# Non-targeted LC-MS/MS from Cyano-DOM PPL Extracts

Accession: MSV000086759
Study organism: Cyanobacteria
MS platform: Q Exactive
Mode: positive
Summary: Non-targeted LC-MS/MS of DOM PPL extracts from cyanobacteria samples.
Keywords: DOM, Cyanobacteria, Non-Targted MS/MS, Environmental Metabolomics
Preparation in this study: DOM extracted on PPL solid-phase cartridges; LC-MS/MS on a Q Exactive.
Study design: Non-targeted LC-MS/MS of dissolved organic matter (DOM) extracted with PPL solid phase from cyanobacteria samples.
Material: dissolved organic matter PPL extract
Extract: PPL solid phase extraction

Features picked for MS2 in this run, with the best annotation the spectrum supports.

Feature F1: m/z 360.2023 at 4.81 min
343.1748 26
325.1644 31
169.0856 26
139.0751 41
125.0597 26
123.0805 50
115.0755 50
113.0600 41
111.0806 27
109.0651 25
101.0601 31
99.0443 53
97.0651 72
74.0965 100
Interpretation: Composition C17H30NO7+; not identified further. Estimated probability 0.97.
Annotated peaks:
- m/z 343.1748 C17H27O7+ loss of NH3
- m/z 325.1644 C17H25O6+ loss of H2O + NH3
- m/z 169.0856 C9H13O3+
- m/z 139.0751 C8H11O2+
- m/z 125.0597 C7H9O2+
- m/z 123.0805 C8H11O+
- m/z 115.0755 C6H11O2+
- m/z 113.0600 C6H9O2+
- m/z 111.0806 C7H11O+
- m/z 109.0651 C7H9O+
- m/z 101.0601 C5H9O2+
- m/z 99.0443 C5H7O2+
- m/z 97.0651 C6H9O+

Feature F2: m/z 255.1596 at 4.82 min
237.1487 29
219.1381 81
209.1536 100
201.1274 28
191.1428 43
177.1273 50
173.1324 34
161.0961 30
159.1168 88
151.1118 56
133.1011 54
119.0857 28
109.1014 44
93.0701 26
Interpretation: Ion C14H23O4+, likely [M+H]+ of C14H22O4; structure open. Estimated probability 0.86.
Annotated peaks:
- m/z 237.1487 C14H21O3+ loss of H2O
- m/z 219.1381 C14H19O2+ loss of 2 H2O
- m/z 209.1536 C13H21O2+ loss of CH2O2
- m/z 201.1274 C14H17O+ loss of 3 H2O
- m/z 191.1428 C13H19O+ loss of CH2O2 + H2O
- m/z 177.1273 C12H17O+ loss of C2H6O3
- m/z 173.1324 C13H17+ loss of CH6O4
- m/z 161.0961 C11H13O+ loss of C3H10O3
- m/z 159.1168 C12H15+ loss of C2H8O4
- m/z 151.1118 C10H15O+
- m/z 119.0857 C9H11+
- m/z 109.1014 C8H13+
- m/z 93.0701 C7H9+
Chance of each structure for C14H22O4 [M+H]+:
- 11% CC1CCC2C(C)OC3OC4(C)CCC1C32OO4
- 89% none of these

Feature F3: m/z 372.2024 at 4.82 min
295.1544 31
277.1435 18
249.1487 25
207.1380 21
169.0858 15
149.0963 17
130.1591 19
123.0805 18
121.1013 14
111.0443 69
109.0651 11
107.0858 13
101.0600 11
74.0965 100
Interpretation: Composition C18H30NO7+; not identified further. Estimated probability 0.97.
Annotated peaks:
- m/z 295.1544 C16H23O5+ loss of C2H7NO2
- m/z 277.1435 C16H21O4+ loss of C2H9NO3
- m/z 249.1487 C15H21O3+
- m/z 207.1380 C13H19O2+
- m/z 169.0858 C9H13O3+
- m/z 149.0963 C10H13O+
- m/z 123.0805 C8H11O+
- m/z 121.1013 C9H13+
- m/z 111.0443 C6H7O2+
- m/z 109.0651 C7H9O+
- m/z 107.0858 C8H11+
- m/z 101.0600 C5H9O2+

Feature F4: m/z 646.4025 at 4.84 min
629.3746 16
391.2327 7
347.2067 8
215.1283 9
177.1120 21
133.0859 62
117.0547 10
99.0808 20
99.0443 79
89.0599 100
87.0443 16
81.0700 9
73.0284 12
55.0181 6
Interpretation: Ion C29H60NO14+, likely [M+NH4]+ of C29H56O14; structure open. Likely class: Carboxylic acids and derivatives. Estimated probability 0.97.
Annotated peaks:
- m/z 629.3746 C29H57O14+ loss of NH3
- m/z 347.2067 C17H31O7+
- m/z 215.1283 C11H19O4+
- m/z 177.1120 C8H17O4+
- m/z 117.0547 C5H9O3+
- m/z 99.0808 C6H11O+
- m/z 99.0443 C5H7O2+
- m/z 89.0599 C4H9O2+
- m/z 87.0443 C4H7O2+
- m/z 81.0700 C6H9+
- m/z 73.0284 C3H5O2+
- m/z 55.0181 C3H3O+
Chance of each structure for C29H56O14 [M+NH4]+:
- 21% C#CCOCCOCCOCCOCCOCCOCCOCCOCCOCCOCCOCCOCCOCCO
- 79% none of these

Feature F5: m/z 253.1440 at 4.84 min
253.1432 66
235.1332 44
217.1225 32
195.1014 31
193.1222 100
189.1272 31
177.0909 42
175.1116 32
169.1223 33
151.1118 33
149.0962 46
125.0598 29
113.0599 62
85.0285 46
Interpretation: Composition C14H21O4+; not identified further. Estimated probability 1.00.
Annotated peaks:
- m/z 253.1432 C14H21O4+ precursor
- m/z 235.1332 C14H19O3+ loss of H2O
- m/z 217.1225 C14H17O2+ loss of 2 H2O
- m/z 195.1014 C11H15O3+ loss of C3H6O
- m/z 193.1222 C12H17O2+ loss of C2H4O2
- m/z 189.1272 C13H17O+ loss of CH2O2 + H2O
- m/z 177.0909 C11H13O2+ loss of C3H8O2
- m/z 175.1116 C12H15O+ loss of C2H6O3
- m/z 169.1223 C10H17O2+ loss of C4H4O2
- m/z 151.1118 C10H15O+
- m/z 149.0962 C10H13O+
- m/z 125.0598 C7H9O2+
- m/z 113.0599 C6H9O2+
- m/z 85.0285 C4H5O2+

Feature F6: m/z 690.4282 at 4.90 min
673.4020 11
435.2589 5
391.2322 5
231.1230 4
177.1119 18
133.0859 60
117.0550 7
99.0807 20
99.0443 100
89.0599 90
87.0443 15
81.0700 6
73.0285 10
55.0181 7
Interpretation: Ion C31H64NO15+, likely [M+NH4]+ of C31H60O15; structure open. Likely class: Organooxygen compounds. Estimated probability 0.97.
Annotated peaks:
- m/z 673.4020 C31H61O15+ loss of NH3
- m/z 231.1230 C11H19O5+
- m/z 177.1119 C8H17O4+
- m/z 117.0550 C5H9O3+
- m/z 99.0807 C6H11O+
- m/z 99.0443 C5H7O2+
- m/z 89.0599 C4H9O2+
- m/z 87.0443 C4H7O2+
- m/z 81.0700 C6H9+
- m/z 73.0285 C3H5O2+
- m/z 55.0181 C3H3O+
Chance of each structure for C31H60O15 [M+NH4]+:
- 19% C#CCOCCOCCOCCOCCOCCOCCOCCOCCOCCOCCOCCOCCOCCOCCO
- 6% C=CC(=O)OCCOCCOCCOCCOCCOCCOCCOCCOCCOCCOCCOCCOCCOCC
- 75% none of these

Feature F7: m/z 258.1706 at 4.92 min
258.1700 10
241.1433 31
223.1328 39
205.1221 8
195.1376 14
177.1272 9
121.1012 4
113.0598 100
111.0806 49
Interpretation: Composition C13H24NO4+; not identified further. Likely class: Lactones. Estimated probability 1.00.
Annotated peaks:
- m/z 258.1700 C13H24NO4+ precursor
- m/z 241.1433 C13H21O4+ loss of NH3
- m/z 223.1328 C13H19O3+ loss of H2O + NH3
- m/z 205.1221 C13H17O2+ loss of 2 H2O + NH3
- m/z 195.1376 C12H19O2+ loss of CH5NO2
- m/z 177.1272 C12H17O+ loss of CH7NO3
- m/z 113.0598 C6H9O2+
- m/z 111.0806 C7H11O+

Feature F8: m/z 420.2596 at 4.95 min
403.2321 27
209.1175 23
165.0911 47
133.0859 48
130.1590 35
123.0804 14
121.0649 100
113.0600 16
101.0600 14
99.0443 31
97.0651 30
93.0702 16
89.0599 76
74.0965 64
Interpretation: Composition C20H38NO8+; not identified further. Estimated probability 0.99.
Annotated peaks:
- m/z 403.2321 C20H35O8+ loss of NH3
- m/z 209.1175 C12H17O3+
- m/z 165.0911 C10H13O2+
- m/z 123.0804 C8H11O+
- m/z 121.0649 C8H9O+
- m/z 113.0600 C6H9O2+
- m/z 101.0600 C5H9O2+
- m/z 99.0443 C5H7O2+
- m/z 97.0651 C6H9O+
- m/z 93.0702 C7H9+
- m/z 89.0599 C4H9O2+

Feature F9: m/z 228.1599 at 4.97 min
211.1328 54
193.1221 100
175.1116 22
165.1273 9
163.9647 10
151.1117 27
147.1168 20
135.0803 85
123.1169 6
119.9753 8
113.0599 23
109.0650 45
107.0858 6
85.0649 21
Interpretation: Composition C12H22NO3+; not identified further. Estimated probability 1.00.
Annotated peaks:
- m/z 211.1328 C12H19O3+ loss of NH3
- m/z 193.1221 C12H17O2+ loss of H2O + NH3
- m/z 175.1116 C12H15O+ loss of 2 H2O + NH3
- m/z 165.1273 C11H17O+ loss of CH5NO2
- m/z 151.1117 C10H15O+ loss of C2H7NO2
- m/z 147.1168 C11H15+ loss of CH7NO3
- m/z 135.0803 C9H11O+ loss of C3H11NO2
- m/z 123.1169 C9H15+
- m/z 113.0599 C6H9O2+
- m/z 109.0650 C7H9O+
- m/z 107.0858 C8H11+
- m/z 85.0649 C5H9O+

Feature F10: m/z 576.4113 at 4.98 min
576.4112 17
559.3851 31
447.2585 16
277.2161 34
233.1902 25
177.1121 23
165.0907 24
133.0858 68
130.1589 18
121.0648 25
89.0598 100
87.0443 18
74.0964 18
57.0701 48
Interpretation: Composition C30H58NO9+; not identified further. Estimated probability 1.00.
Annotated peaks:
- m/z 576.4112 C30H58NO9+ precursor
- m/z 559.3851 C30H55O9+ loss of NH3
- m/z 447.2585 C22H39O9+
- m/z 277.2161 C18H29O2+
- m/z 233.1902 C16H25O+
- m/z 177.1121 C8H17O4+
- m/z 165.0907 C10H13O2+
- m/z 121.0648 C8H9O+
- m/z 89.0598 C4H9O2+
- m/z 87.0443 C4H7O2+
- m/z 57.0701 C4H9+

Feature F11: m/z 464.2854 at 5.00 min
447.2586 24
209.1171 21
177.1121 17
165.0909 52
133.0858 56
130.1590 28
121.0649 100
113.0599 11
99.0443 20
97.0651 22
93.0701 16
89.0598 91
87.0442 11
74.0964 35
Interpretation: Composition C22H42NO9+; not identified further. Estimated probability 0.97.
Annotated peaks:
- m/z 447.2586 C22H39O9+ loss of NH3
- m/z 209.1171 C12H17O3+
- m/z 177.1121 C8H17O4+
- m/z 165.0909 C10H13O2+
- m/z 121.0649 C8H9O+
- m/z 113.0599 C6H9O2+
- m/z 99.0443 C5H7O2+
- m/z 97.0651 C6H9O+
- m/z 93.0701 C7H9+
- m/z 89.0598 C4H9O2+
- m/z 87.0442 C4H7O2+

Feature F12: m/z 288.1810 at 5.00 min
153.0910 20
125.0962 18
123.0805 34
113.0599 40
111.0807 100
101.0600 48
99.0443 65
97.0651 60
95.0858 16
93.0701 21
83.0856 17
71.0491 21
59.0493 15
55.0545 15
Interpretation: Composition C14H26NO5+; not identified further. Estimated probability 0.96.
Annotated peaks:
- m/z 153.0910 C9H13O2+
- m/z 125.0962 C8H13O+
- m/z 123.0805 C8H11O+
- m/z 113.0599 C6H9O2+
- m/z 111.0807 C7H11O+
- m/z 101.0600 C5H9O2+
- m/z 99.0443 C5H7O2+
- m/z 97.0651 C6H9O+
- m/z 95.0858 C7H11+
- m/z 93.0701 C7H9+
- m/z 83.0856 C6H11+
- m/z 71.0491 C4H7O+
- m/z 59.0493 C3H7O+
- m/z 55.0545 C4H7+

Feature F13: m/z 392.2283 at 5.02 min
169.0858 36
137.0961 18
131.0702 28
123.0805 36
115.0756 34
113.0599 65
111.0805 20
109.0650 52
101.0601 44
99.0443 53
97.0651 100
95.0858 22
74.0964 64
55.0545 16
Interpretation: Composition C18H34NO8+; not identified further. Estimated probability 0.98.
Annotated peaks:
- m/z 169.0858 C9H13O3+
- m/z 137.0961 C9H13O+
- m/z 131.0702 C6H11O3+
- m/z 123.0805 C8H11O+
- m/z 115.0756 C6H11O2+
- m/z 113.0599 C6H9O2+
- m/z 111.0805 C7H11O+
- m/z 109.0650 C7H9O+
- m/z 101.0601 C5H9O2+
- m/z 99.0443 C5H7O2+
- m/z 97.0651 C6H9O+
- m/z 95.0858 C7H11+
- m/z 55.0545 C4H7+

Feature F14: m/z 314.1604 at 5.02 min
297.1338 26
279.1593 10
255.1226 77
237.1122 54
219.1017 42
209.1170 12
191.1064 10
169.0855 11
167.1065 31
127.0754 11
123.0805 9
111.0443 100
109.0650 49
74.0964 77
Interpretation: Composition C15H24NO6+; not identified further. Estimated probability 1.00.
Annotated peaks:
- m/z 297.1338 C15H21O6+ loss of NH3
- m/z 255.1226 C13H19O5+ loss of C2H5NO
- m/z 237.1122 C13H17O4+ loss of C2H7NO2
- m/z 219.1017 C13H15O3+ loss of C2H9NO3
- m/z 209.1170 C12H17O3+
- m/z 191.1064 C12H15O2+
- m/z 169.0855 C9H13O3+
- m/z 167.1065 C10H15O2+
- m/z 127.0754 C7H11O2+
- m/z 123.0805 C8H11O+
- m/z 111.0443 C6H7O2+
- m/z 109.0650 C7H9O+

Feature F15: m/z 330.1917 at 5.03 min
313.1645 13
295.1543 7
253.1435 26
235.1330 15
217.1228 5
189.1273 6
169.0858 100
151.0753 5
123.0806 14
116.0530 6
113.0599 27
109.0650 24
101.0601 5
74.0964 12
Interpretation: Composition C16H28NO6+; not identified further. Estimated probability 1.00.
Annotated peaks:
- m/z 313.1645 C16H25O6+ loss of NH3
- m/z 295.1543 C16H23O5+ loss of H2O + NH3
- m/z 253.1435 C14H21O4+ loss of C2H7NO2
- m/z 235.1330 C14H19O3+ loss of C2H9NO3
- m/z 217.1228 C14H17O2+
- m/z 189.1273 C13H17O+
- m/z 169.0858 C9H13O3+
- m/z 151.0753 C9H11O2+
- m/z 123.0806 C8H11O+
- m/z 113.0599 C6H9O2+
- m/z 109.0650 C7H9O+
- m/z 101.0601 C5H9O2+

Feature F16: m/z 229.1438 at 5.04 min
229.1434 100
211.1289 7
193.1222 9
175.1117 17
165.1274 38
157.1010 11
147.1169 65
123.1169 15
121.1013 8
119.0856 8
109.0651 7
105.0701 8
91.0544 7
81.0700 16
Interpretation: [M+H]+ of C12H20O4. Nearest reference: FA 12:2;O2; the fit is partial. Class: fatty acid.
Annotated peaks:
- m/z 229.1434 C12H21O4+ precursor
- m/z 193.1222 C12H17O2+ loss of 2 H2O
- m/z 175.1117 C12H15O+ loss of 3 H2O
- m/z 165.1274 C11H17O+ loss of CH2O2 + H2O
- m/z 157.1010 C12H13+ loss of H8O4
- m/z 147.1169 C11H15+ loss of CH6O4
- m/z 123.1169 C9H15+
- m/z 121.1013 C9H13+
- m/z 119.0856 C9H11+
- m/z 109.0651 C7H9O+
- m/z 105.0701 C8H9+
- m/z 91.0544 C7H7+
- m/z 81.0700 C6H9+

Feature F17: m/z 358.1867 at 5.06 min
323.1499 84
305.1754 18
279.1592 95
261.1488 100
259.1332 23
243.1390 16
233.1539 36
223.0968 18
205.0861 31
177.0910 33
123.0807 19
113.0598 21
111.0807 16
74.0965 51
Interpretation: Composition C17H28NO7+; not identified further. Estimated probability 0.95.
Annotated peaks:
- m/z 323.1499 C17H23O6+ loss of H2O + NH3
- m/z 279.1592 C16H23O4+ loss of CH5NO3
- m/z 261.1488 C16H21O3+ loss of CH7NO4
- m/z 259.1332 C16H19O3+ loss of CH9NO4
- m/z 243.1390 C16H19O2+
- m/z 233.1539 C15H21O2+
- m/z 223.0968 C12H15O4+
- m/z 177.0910 C11H13O2+
- m/z 123.0807 C8H11O+
- m/z 113.0598 C6H9O2+
- m/z 111.0807 C7H11O+

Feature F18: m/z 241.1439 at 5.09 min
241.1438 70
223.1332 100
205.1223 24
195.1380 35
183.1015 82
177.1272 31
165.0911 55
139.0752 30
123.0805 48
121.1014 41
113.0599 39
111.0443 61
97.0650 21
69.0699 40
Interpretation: Ion C13H21O4+, likely [M+H]+ of C13H20O4; structure open. Estimated probability 0.89.
Annotated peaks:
- m/z 241.1438 C13H21O4+ precursor
- m/z 223.1332 C13H19O3+ loss of H2O
- m/z 205.1223 C13H17O2+ loss of 2 H2O
- m/z 195.1380 C12H19O2+ loss of CH2O2
- m/z 183.1015 C10H15O3+ loss of C3H6O
- m/z 177.1272 C12H17O+ loss of CH2O2 + H2O
- m/z 165.0911 C10H13O2+ loss of C3H8O2
- m/z 139.0752 C8H11O2+
- m/z 123.0805 C8H11O+
- m/z 121.1014 C9H13+
- m/z 113.0599 C6H9O2+
- m/z 111.0443 C6H7O2+
- m/z 97.0650 C6H9O+
- m/z 69.0699 C5H9+

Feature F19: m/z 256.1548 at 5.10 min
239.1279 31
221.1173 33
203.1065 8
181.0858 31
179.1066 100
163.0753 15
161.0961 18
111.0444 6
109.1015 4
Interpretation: Ion C13H22NO4+, likely [M+NH4]+ of C13H18O4; structure open. Estimated probability 0.99.
Annotated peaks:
- m/z 239.1279 C13H19O4+ loss of NH3
- m/z 221.1173 C13H17O3+ loss of H2O + NH3
- m/z 203.1065 C13H15O2+ loss of 2 H2O + NH3
- m/z 181.0858 C10H13O3+ loss of C3H9NO
- m/z 179.1066 C11H15O2+ loss of C2H7NO2
- m/z 163.0753 C10H11O2+ loss of C3H11NO2
- m/z 161.0961 C11H13O+ loss of C2H9NO3
- m/z 111.0444 C6H7O2+

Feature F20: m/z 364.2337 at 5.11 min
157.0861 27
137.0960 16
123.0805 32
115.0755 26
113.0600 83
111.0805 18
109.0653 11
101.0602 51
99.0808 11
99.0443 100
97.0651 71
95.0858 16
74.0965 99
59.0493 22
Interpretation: Composition C17H34NO7+; not identified further. Estimated probability 0.99.
Annotated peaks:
- m/z 157.0861 C8H13O3+
- m/z 137.0960 C9H13O+
- m/z 123.0805 C8H11O+
- m/z 115.0755 C6H11O2+
- m/z 113.0600 C6H9O2+
- m/z 111.0805 C7H11O+
- m/z 109.0653 C7H9O+
- m/z 101.0602 C5H9O2+
- m/z 99.0808 C6H11O+
- m/z 99.0443 C5H7O2+
- m/z 97.0651 C6H9O+
- m/z 95.0858 C7H11+
- m/z 59.0493 C3H7O+

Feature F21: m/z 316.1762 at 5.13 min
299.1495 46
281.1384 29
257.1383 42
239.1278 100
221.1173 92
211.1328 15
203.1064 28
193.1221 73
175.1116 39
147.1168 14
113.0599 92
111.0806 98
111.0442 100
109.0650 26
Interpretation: Composition C15H26NO6+; not identified further. Estimated probability 1.00.
Annotated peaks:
- m/z 299.1495 C15H23O6+ loss of NH3
- m/z 281.1384 C15H21O5+ loss of H2O + NH3
- m/z 257.1383 C13H21O5+ loss of C2H5NO
- m/z 239.1278 C13H19O4+ loss of C2H7NO2
- m/z 221.1173 C13H17O3+ loss of C2H9NO3
- m/z 211.1328 C12H19O3+
- m/z 203.1064 C13H15O2+
- m/z 193.1221 C12H17O2+
- m/z 175.1116 C12H15O+
- m/z 147.1168 C11H15+
- m/z 113.0599 C6H9O2+
- m/z 111.0806 C7H11O+
- m/z 111.0442 C6H7O2+
- m/z 109.0650 C7H9O+

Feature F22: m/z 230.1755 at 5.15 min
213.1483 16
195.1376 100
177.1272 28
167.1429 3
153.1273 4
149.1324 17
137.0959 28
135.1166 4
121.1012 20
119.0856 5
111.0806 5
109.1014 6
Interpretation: Ion C12H24NO3+, likely [M+NH4]+ of C12H20O3; structure open. Likely class: Lactones. Estimated probability 0.97.
Annotated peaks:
- m/z 213.1483 C12H21O3+ loss of NH3
- m/z 195.1376 C12H19O2+ loss of H2O + NH3
- m/z 177.1272 C12H17O+ loss of 2 H2O + NH3
- m/z 149.1324 C11H17+ loss of CH7NO3
- m/z 137.0959 C9H13O+ loss of C3H11NO2
- m/z 121.1012 C9H13+
- m/z 119.0856 C9H11+
- m/z 111.0806 C7H11O+
- m/z 109.1014 C8H13+

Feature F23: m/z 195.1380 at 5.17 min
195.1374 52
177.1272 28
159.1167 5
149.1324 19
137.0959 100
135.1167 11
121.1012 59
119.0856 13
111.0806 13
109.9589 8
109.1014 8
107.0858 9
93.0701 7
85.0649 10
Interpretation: Composition C12H19O2+; not identified further. Estimated probability 1.00.
Annotated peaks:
- m/z 195.1374 C12H19O2+ precursor
- m/z 177.1272 C12H17O+ loss of H2O
- m/z 159.1167 C12H15+ loss of 2 H2O
- m/z 149.1324 C11H17+ loss of CH2O2
- m/z 137.0959 C9H13O+ loss of C3H6O
- m/z 135.1167 C10H15+ loss of C2H4O2
- m/z 121.1012 C9H13+ loss of C3H6O2
- m/z 119.0856 C9H11+ loss of C3H8O2
- m/z 111.0806 C7H11O+ loss of C5H8O
- m/z 109.1014 C8H13+ loss of C4H6O2
- m/z 107.0858 C8H11+ loss of C4H8O2
- m/z 93.0701 C7H9+
- m/z 85.0649 C5H9O+

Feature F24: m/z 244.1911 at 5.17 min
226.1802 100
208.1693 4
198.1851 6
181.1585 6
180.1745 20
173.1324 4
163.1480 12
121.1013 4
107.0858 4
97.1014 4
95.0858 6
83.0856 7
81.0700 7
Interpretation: Ion C13H26NO3+, likely [M+H]+ of C13H25NO3; structure open. Estimated probability 0.99.
Annotated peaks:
- m/z 226.1802 C13H24NO2+ loss of H2O
- m/z 198.1851 C12H24NO+ loss of CH2O2
- m/z 181.1585 C12H21O+ loss of CH5NO2
- m/z 180.1745 C12H22N+ loss of CH2O2 + H2O
- m/z 163.1480 C12H19+ loss of CH7NO3
- m/z 121.1013 C9H13+
- m/z 107.0858 C8H11+
- m/z 97.1014 C7H13+
- m/z 95.0858 C7H11+
- m/z 83.0856 C6H11+
- m/z 81.0700 C6H9+
Chance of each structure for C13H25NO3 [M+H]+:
- 21% 13-amino-13-oxotridecanoic acid, NC(=O)CCCCCCCCCCCC(=O)O (in silico)
- 79% none of these

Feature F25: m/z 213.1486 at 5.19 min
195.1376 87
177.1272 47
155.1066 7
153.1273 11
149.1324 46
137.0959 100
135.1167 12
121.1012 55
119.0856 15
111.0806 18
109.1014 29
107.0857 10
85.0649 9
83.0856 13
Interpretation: Level 3: related to the [M+H]+ ion of 2-((1S)-1-Hydroxypentyl)-4-methoxy-2,3-dihydropyran-6-one, CCCCC(O)C1CC(OC)=CC(=O)O1, with +CH2 -O (-1.9793 Da). (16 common, 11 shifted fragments) That gives C12H20O3 ([M+H]+). The scaffold is a hypothesis. Co-elutes with F22, which gives this ion as a fragment: possibly formed in the source.
Annotated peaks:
- m/z 195.1376 C12H19O2+ loss of H2O
- m/z 177.1272 C12H17O+ loss of 2 H2O
- m/z 155.1066 C9H15O2+ loss of C3H6O
- m/z 153.1273 C10H17O+ loss of C2H4O2
- m/z 149.1324 C11H17+ loss of CH2O2 + H2O
- m/z 137.0959 C9H13O+ loss of C3H8O2
- m/z 135.1167 C10H15+ loss of C2H6O3
- m/z 121.1012 C9H13+ loss of C3H8O3
- m/z 119.0856 C9H11+ loss of C3H10O3
- m/z 111.0806 C7H11O+
- m/z 109.1014 C8H13+
- m/z 107.0857 C8H11+
- m/z 85.0649 C5H9O+
- m/z 83.0856 C6H11+

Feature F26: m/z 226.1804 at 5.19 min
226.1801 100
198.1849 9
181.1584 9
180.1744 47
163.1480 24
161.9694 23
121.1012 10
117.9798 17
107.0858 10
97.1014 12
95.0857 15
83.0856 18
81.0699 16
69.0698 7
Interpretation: Composition C13H24NO2+; not identified further. Estimated probability 0.99.
Annotated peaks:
- m/z 226.1801 C13H24NO2+ precursor
- m/z 198.1849 C12H24NO+ loss of CO
- m/z 181.1584 C12H21O+ loss of CH3NO
- m/z 180.1744 C12H22N+ loss of CH2O2
- m/z 163.1480 C12H19+ loss of CH5NO2
- m/z 121.1012 C9H13+
- m/z 107.0858 C8H11+
- m/z 97.1014 C7H13+
- m/z 95.0857 C7H11+
- m/z 83.0856 C6H11+
- m/z 81.0699 C6H9+
- m/z 69.0698 C5H9+

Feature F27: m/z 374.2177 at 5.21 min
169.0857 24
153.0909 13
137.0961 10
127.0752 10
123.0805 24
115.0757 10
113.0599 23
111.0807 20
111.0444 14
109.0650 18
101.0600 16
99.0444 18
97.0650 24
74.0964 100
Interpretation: Composition C18H32NO7+; not identified further. Estimated probability 0.93.
Annotated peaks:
- m/z 169.0857 C9H13O3+
- m/z 153.0909 C9H13O2+
- m/z 137.0961 C9H13O+
- m/z 127.0752 C7H11O2+
- m/z 123.0805 C8H11O+
- m/z 115.0757 C6H11O2+
- m/z 113.0599 C6H9O2+
- m/z 111.0807 C7H11O+
- m/z 111.0444 C6H7O2+
- m/z 109.0650 C7H9O+
- m/z 101.0600 C5H9O2+
- m/z 99.0444 C5H7O2+
- m/z 97.0650 C6H9O+

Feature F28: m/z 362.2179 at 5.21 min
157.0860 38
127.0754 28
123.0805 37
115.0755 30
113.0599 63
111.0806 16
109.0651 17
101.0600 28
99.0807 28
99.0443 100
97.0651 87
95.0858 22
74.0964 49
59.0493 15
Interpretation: Composition C17H32NO7+; not identified further. Estimated probability 0.98.
Annotated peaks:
- m/z 157.0860 C8H13O3+
- m/z 127.0754 C7H11O2+
- m/z 123.0805 C8H11O+
- m/z 115.0755 C6H11O2+
- m/z 113.0599 C6H9O2+
- m/z 111.0806 C7H11O+
- m/z 109.0651 C7H9O+
- m/z 101.0600 C5H9O2+
- m/z 99.0807 C6H11O+
- m/z 99.0443 C5H7O2+
- m/z 97.0651 C6H9O+
- m/z 95.0858 C7H11+
- m/z 59.0493 C3H7O+

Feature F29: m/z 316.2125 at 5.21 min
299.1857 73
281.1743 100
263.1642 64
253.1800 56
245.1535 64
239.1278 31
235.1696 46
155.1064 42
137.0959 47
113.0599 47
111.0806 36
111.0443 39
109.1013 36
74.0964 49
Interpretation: Composition C16H30NO5+; not identified further. Estimated probability 1.00.
Annotated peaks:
- m/z 299.1857 C16H27O5+ loss of NH3
- m/z 281.1743 C16H25O4+ loss of H2O + NH3
- m/z 263.1642 C16H23O3+ loss of 2 H2O + NH3
- m/z 253.1800 C15H25O3+ loss of CH5NO2
- m/z 245.1535 C16H21O2+ loss of H9NO3
- m/z 239.1278 C13H19O4+ loss of C3H11NO
- m/z 235.1696 C15H23O2+ loss of CH7NO3
- m/z 155.1064 C9H15O2+
- m/z 137.0959 C9H13O+
- m/z 113.0599 C6H9O2+
- m/z 111.0806 C7H11O+
- m/z 111.0443 C6H7O2+
- m/z 109.1013 C8H13+

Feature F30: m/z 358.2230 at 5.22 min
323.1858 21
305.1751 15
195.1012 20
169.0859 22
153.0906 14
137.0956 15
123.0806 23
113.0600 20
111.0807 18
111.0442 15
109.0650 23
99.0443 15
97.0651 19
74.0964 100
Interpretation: Composition C18H32NO6+; not identified further. Estimated probability 0.99.
Annotated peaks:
- m/z 323.1858 C18H27O5+ loss of H2O + NH3
- m/z 305.1751 C18H25O4+ loss of 2 H2O + NH3
- m/z 195.1012 C11H15O3+
- m/z 169.0859 C9H13O3+
- m/z 153.0906 C9H13O2+
- m/z 137.0956 C9H13O+
- m/z 123.0806 C8H11O+
- m/z 113.0600 C6H9O2+
- m/z 111.0807 C7H11O+
- m/z 111.0442 C6H7O2+
- m/z 109.0650 C7H9O+
- m/z 99.0443 C5H7O2+
- m/z 97.0651 C6H9O+
